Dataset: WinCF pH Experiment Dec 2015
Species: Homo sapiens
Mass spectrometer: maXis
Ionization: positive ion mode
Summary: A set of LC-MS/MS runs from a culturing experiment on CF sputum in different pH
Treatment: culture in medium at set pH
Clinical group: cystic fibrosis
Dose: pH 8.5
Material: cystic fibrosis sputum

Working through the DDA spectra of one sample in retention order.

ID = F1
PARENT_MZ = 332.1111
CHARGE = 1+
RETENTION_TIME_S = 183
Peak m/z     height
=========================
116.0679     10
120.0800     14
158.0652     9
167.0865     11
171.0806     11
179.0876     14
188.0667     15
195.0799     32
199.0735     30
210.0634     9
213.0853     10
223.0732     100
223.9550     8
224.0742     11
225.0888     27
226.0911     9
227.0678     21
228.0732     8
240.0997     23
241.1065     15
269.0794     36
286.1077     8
Likely formula C17H17NO6 ([M+H]+, ion C17H18NO6+).
Peak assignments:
- 120.0800 C8H10N+
- 171.0806 C12H11O+
- 195.0799 C14H11O+
- 199.0735 C13H11O2+
- 223.0732 C15H11O2+
- 225.0888 C15H13O2+
- 227.0678 C14H11O3+
- 240.0997 C15H14NO2+ loss of C2H4O4
- 269.0794 C16H13O4+ loss of CH5NO2
- 286.1077 C16H16NO4+ loss of CH2O2

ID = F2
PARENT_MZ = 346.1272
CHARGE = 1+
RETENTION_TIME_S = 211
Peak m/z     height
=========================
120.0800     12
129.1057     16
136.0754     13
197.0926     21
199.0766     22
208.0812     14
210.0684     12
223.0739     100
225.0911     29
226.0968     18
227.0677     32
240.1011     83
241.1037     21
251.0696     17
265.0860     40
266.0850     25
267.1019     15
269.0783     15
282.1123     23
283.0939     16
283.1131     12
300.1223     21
Likely formula C18H19NO6 ([M+H]+, ion C18H20NO6+).
Peak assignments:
- 120.0800 C8H10N+
- 136.0754 C8H10NO+
- 208.0812 C7H14NO6+
- 223.0739 C15H11O2+
- 225.0911 C15H13O2+
- 226.0968 C15H14O2+•
- 240.1011 C15H14NO2+
- 251.0696 C16H11O3+ loss of C2H9NO3
- 265.0860 C17H13O3+ loss of CH7NO3
- 267.1019 C17H15O3+ loss of CH5NO3
- 269.0783 C16H13O4+ loss of C2H7NO2
- 282.1123 C17H16NO3+ loss of CH2O2 + H2O
- 283.0939 C17H15O4+ loss of CH5NO2
- 300.1223 C17H18NO4+ loss of CH2O2
Structure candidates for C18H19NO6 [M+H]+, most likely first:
- NC(Cc1ccc(O)c(-c2cc(CCC(=O)O)ccc2O)c1)C(=O)O (in silico) (0.13)
- not listed (0.87)

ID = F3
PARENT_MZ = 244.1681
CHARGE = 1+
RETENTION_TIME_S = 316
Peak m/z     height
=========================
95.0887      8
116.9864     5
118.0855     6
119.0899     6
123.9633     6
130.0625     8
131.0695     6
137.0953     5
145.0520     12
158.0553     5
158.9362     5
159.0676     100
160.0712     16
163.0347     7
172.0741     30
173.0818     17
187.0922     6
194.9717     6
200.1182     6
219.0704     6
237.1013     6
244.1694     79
Likely formula C16H21NO ([M+H]+, ion C16H22NO+). Likely class: Quinolines and derivatives.
Peak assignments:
- 137.0953 C9H13O+
- 145.0520 C9H7NO+•
- 159.0676 C10H9NO+•
- 172.0741 C11H10NO+ loss of C5H12
- 173.0818 C11H11NO+•
- 244.1694 C16H22NO+ precursor
Structure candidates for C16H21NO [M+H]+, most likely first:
- 2-(5-methylhexyl)-1H-quinolin-4-one, CC(C)CCCCc1cc(=O)c2ccccc2[nH]1 (0.23)
- HHQ, CCCCCCCc1cc(=O)c2ccccc2[nH]1 (0.11)
- not listed (0.66)

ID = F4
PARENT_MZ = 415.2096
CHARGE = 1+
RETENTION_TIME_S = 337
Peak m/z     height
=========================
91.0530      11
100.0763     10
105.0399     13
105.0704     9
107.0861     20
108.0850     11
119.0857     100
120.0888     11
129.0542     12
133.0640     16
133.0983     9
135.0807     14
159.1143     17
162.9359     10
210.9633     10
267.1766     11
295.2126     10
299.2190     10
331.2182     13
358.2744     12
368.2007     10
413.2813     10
Composition C24H31O6+; not identified further.
Peak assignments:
- 91.0530 C7H7+
- 105.0704 C8H9+
- 107.0861 C8H11+
- 119.0857 C9H11+
- 129.0542 C6H9O3+
- 133.0640 C9H9O+
- 135.0807 C9H11O+

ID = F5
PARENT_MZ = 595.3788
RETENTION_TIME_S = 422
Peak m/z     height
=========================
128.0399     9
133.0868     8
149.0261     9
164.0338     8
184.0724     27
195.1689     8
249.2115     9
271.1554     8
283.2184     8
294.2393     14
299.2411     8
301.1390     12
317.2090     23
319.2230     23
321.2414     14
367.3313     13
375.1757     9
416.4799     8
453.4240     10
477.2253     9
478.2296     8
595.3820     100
Unassigned.
